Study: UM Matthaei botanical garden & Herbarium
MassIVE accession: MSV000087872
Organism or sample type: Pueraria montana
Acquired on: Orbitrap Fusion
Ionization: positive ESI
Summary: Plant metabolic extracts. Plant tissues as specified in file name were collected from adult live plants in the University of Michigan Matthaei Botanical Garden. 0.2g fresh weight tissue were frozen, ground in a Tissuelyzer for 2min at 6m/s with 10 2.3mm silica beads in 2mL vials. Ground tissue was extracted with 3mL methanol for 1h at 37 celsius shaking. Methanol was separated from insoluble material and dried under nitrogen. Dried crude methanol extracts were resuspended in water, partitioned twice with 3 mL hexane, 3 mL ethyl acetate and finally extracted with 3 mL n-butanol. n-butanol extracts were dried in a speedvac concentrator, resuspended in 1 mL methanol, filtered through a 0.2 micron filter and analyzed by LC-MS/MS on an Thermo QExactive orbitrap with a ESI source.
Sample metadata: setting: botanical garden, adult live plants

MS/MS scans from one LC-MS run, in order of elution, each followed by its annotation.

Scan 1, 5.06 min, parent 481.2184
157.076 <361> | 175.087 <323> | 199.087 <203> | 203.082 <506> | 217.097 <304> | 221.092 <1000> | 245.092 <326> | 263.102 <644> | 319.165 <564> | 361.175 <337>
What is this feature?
C23H33N2O9+; most likely C23H32N2O9 as [M+H]+. No structure assigned. Estimated probability 0.96.
Peaks: m/z 361.175 C19H25N2O5+; m/z 319.165 C17H23N2O4+; m/z 263.102 C13H15N2O4+; m/z 245.092 C13H13N2O3+; m/z 221.092 C11H13N2O3+; m/z 217.097 C12H13N2O2+; m/z 203.082 C11H11N2O2+; m/z 199.087 C12H11N2O+; m/z 175.087 C10H11N2O+; m/z 157.076 C10H9N2+

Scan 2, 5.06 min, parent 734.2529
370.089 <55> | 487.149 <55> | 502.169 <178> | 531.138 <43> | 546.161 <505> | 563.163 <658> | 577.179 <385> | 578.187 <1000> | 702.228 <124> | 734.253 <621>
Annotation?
Unknown.

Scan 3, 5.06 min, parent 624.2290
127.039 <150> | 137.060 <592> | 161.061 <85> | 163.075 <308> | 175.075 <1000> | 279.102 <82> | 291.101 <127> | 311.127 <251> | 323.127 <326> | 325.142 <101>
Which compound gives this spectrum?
C29H38NO14+; most likely C29H34O14 as [M+NH4]+. No structure assigned. Class: 2-arylbenzofuran flavonoids. Estimated probability 0.98.
Peaks: m/z 323.127 C20H19O4+; m/z 311.127 C19H19O4+; m/z 291.101 C19H15O3+; m/z 279.102 C18H15O3+; m/z 175.075 C11H11O2+; m/z 163.075 C10H11O2+; m/z 161.061 C10H9O2+; m/z 137.060 C8H9O2+; m/z 127.039 C6H7O3+

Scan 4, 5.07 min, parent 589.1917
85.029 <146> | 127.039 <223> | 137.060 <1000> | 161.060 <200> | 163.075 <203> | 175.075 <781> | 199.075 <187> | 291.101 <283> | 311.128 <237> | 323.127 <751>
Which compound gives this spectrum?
Ion formula C29H33O13+; adduct and structure open. Estimated probability 0.99.
Peaks: m/z 323.127 C20H19O4+; m/z 311.128 C19H19O4+; m/z 291.101 C19H15O3+; m/z 199.075 C13H11O2+; m/z 175.075 C11H11O2+; m/z 163.075 C10H11O2+; m/z 161.060 C10H9O2+; m/z 137.060 C8H9O2+; m/z 127.039 C6H7O3+; m/z 85.029 C4H5O2+

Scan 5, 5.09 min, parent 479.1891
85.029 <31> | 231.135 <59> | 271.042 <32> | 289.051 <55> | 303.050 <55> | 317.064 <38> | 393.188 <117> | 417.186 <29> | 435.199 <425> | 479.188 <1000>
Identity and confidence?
C22H32NaO10+; most likely C22H32O10 as [M+Na]+. No structure assigned. Estimated probability 0.93.
Candidates for C22H32O10 [M+Na]+, with the chance of each: CC1=CC(=O)CC(C)(C)C1C=CC(C)OC1OC(COC(=O)CC(=O)O)C(O)C(O)C1O (in silico) (0.16); something else (0.84)
Peaks: m/z 479.188 C22H32NaO10+ (precursor); m/z 435.199 C21H32NaO8+; m/z 393.188 C19H30NaO7+; m/z 317.064 C14H14NaO7+; m/z 271.042 C9H12NaO8+; m/z 231.135 C13H20NaO2+; m/z 85.029 C4H5O2+

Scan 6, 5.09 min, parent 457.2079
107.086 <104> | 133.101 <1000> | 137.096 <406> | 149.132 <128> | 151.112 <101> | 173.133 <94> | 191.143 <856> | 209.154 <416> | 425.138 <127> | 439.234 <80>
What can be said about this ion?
C22H33O10+; most likely C22H32O10 as [M+H]+. No structure assigned. Class: Fatty Acyls. Estimated probability 0.95.
Candidates for C22H32O10 [M+H]+, with the chance of each: CC1=CC(=O)CC(C)(C)C1C=CC(C)OC1OC(COC(=O)CC(=O)O)C(O)C(O)C1O (in silico) (0.19); something else (0.81)
Peaks: m/z 209.154 C13H21O2+; m/z 191.143 C13H19O+; m/z 173.133 C13H17+; m/z 151.112 C10H15O+; m/z 149.132 C11H17+; m/z 137.096 C9H13O+; m/z 133.101 C10H13+; m/z 107.086 C8H11+

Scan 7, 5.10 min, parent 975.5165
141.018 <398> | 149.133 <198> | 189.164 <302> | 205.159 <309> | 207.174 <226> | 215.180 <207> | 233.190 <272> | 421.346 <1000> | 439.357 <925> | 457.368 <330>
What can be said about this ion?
C48H79O20+; most likely C48H78O20 as [M+H]+. No structure assigned. Estimated probability 0.92.
Peaks: m/z 457.368 C30H49O3+; m/z 439.357 C30H47O2+; m/z 421.346 C30H45O+; m/z 233.190 C16H25O+; m/z 215.180 C16H23+; m/z 207.174 C14H23O+; m/z 205.159 C14H21O+; m/z 189.164 C14H21+; m/z 149.133 C11H17+; m/z 141.018 C6H5O4+

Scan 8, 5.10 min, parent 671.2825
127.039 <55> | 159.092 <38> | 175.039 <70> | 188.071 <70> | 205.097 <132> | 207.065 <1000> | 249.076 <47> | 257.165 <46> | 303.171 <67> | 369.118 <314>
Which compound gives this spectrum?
No annotation.

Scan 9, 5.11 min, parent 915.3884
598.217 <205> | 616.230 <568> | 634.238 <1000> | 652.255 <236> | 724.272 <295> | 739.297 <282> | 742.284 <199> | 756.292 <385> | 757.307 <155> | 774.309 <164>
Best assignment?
Not annotated.

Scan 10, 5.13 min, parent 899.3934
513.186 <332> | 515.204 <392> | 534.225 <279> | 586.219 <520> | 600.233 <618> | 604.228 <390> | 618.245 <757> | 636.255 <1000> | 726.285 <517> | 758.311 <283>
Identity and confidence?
Not annotated.

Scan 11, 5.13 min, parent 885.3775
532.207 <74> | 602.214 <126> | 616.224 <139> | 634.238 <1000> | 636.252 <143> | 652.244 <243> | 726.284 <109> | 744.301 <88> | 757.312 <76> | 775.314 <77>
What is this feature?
Not annotated.

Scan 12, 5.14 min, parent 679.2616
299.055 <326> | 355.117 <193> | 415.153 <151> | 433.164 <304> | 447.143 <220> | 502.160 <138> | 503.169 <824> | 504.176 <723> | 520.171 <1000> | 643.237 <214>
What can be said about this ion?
No annotation.

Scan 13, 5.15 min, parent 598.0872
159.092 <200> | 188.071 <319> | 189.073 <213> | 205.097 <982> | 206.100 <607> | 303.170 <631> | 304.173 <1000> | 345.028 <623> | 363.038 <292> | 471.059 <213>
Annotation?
No annotation.

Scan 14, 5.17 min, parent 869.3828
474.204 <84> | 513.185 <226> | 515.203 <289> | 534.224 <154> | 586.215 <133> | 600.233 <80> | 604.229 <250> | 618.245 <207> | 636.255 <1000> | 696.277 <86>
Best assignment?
Not annotated.

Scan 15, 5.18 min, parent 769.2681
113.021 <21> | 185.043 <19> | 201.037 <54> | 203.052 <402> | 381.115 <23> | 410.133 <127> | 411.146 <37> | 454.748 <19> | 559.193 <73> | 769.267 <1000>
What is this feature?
C37H46NaO16+; most likely C37H46O16 as [M+Na]+. No structure assigned. Estimated probability 0.93.
Peaks: m/z 769.267 C37H46NaO16+ (precursor); m/z 559.193 C30H32NaO9+; m/z 410.133 C21H23NaO7+•; m/z 381.115 C16H22NaO9+; m/z 203.052 C6H12NaO6+; m/z 201.037 C6H10NaO6+; m/z 185.043 C6H10NaO5+; m/z 113.021 C3H6NaO3+

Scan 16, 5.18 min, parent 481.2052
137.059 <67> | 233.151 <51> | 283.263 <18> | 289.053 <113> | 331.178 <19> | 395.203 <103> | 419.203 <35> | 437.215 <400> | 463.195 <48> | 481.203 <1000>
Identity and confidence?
C22H34NaO10+; most likely C22H34O10 as [M+Na]+. No structure assigned. Estimated probability 0.94.
Candidates for C22H34O10 [M+Na]+, with the chance of each: CC1=CC(O)CC(C)(C)C1C=CC(C)OC1OC(COC(=O)CC(=O)O)C(O)C(O)C1O (in silico) (0.10); CC1=C(C=CC(C)O)C(C)(C)CC(OC2OC(COC(=O)CC(=O)O)C(O)C(O)C2O)C1 (in silico) (0.04); something else (0.86)
Peaks: m/z 481.203 C22H34NaO10+ (precursor); m/z 463.195 C22H32NaO9+; m/z 437.215 C21H34NaO8+; m/z 419.203 C21H32NaO7+; m/z 395.203 C19H32NaO7+; m/z 289.053 C9H14NaO9+; m/z 233.151 C13H22NaO2+; m/z 137.059 C8H9O2+

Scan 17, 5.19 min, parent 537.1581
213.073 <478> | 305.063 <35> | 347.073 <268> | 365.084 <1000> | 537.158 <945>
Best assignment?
C23H30NaO13+; most likely C23H30O13 as [M+Na]+. No structure assigned. Estimated probability 0.99.
Peaks: m/z 537.158 C23H30NaO13+ (precursor); m/z 365.084 C15H18NaO9+; m/z 347.073 C15H16NaO8+; m/z 213.073 C8H14NaO5+

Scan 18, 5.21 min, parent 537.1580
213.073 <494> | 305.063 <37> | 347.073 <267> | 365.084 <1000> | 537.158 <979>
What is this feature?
C23H30NaO13+; most likely C23H30O13 as [M+Na]+. No structure assigned. Estimated probability 0.99.
Peaks: m/z 537.158 C23H30NaO13+ (precursor); m/z 365.084 C15H18NaO9+; m/z 347.073 C15H16NaO8+; m/z 213.073 C8H14NaO5+

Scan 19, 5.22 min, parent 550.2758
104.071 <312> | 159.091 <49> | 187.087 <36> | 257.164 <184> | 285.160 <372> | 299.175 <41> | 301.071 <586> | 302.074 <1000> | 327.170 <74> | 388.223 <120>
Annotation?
C27H40N3O9+; most likely C27H39N3O9 as [M+H]+. No structure assigned. Class: Peptidomimetics. Estimated probability 0.99.
Peaks: m/z 388.223 C21H30N3O4+; m/z 327.170 C19H23N2O3+; m/z 301.071 C16H13O6+; m/z 299.175 C18H23N2O2+; m/z 285.160 C17H21N2O2+; m/z 257.164 C16H21N2O+; m/z 159.091 C10H11N2+; m/z 104.071 C4H10NO2+

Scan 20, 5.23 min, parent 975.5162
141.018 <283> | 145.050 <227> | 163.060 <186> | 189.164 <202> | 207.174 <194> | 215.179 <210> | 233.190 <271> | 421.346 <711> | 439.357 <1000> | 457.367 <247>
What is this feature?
Ion formula C48H79O20+; adduct and structure open. Estimated probability 1.00.
Peaks: m/z 457.367 C30H49O3+; m/z 439.357 C30H47O2+; m/z 421.346 C30H45O+; m/z 233.190 C16H25O+; m/z 215.179 C16H23+; m/z 207.174 C14H23O+; m/z 189.164 C14H21+; m/z 163.060 C6H11O5+; m/z 145.050 C6H9O4+; m/z 141.018 C6H5O4+
